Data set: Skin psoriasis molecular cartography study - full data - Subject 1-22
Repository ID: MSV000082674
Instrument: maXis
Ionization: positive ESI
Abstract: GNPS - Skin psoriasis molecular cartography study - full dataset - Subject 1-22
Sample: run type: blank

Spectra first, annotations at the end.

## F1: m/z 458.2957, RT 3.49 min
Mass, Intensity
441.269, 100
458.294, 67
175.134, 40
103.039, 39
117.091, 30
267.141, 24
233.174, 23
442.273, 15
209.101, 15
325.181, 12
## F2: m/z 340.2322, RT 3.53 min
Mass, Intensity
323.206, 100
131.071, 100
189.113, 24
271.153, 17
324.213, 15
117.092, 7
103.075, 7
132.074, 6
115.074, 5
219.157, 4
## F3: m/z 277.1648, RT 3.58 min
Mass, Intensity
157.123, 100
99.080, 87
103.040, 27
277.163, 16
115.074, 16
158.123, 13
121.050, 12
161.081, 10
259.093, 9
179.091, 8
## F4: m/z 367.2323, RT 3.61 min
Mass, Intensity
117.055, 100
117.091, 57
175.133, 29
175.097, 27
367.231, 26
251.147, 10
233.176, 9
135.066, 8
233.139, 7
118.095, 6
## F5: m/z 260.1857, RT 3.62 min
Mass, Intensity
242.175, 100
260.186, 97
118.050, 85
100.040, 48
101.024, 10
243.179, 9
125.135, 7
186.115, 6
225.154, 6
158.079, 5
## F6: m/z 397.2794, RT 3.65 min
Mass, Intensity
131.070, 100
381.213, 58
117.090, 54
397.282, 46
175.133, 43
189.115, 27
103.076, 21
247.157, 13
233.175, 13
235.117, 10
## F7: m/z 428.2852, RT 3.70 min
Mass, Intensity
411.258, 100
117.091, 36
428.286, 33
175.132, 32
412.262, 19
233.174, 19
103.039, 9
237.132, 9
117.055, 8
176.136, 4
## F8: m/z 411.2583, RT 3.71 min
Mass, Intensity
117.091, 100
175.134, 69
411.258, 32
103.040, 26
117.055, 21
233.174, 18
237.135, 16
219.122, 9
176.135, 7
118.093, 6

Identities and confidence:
F1 (458.2957): Likely formula C20H40O10 ([M+NH4]+, ion C20H44NO10+).
F2 (340.2322): Likely formula C15H30O7 ([M+NH4]+, ion C15H34NO7+).
Ranked candidates for C15H30O7 [M+NH4]+: CC(O)COC(C)COC(C)COC(C)COC(C)C(=O)O (in silico): 19% | other: 81%
F3 (277.1648): Likely formula C13H24O6 ([M+H]+, ion C13H25O6+).
F4 (367.2323): Likely formula C17H34O8 ([M+H]+, ion C17H35O8+).
Ranked candidates for C17H34O8 [M+H]+: CC(CO)OCC(C)OCC(C)OCC(C)OCC(C)OCC(=O)O (in silico): 9% | CC(O)COC(C)COC(C)COC(C)COC(C)COCC(=O)O (in silico): 7% | other: 84%
F5 (260.1857): Composition C13H26NO4+; not identified further.
F6 (397.2794): Not annotated.
F7 (428.2852): Likely formula C19H38O9 ([M+NH4]+, ion C19H42NO9+).
F8 (411.2583): Composition C19H39O9+; not identified further. Another ion of the same compound would help confirm this.
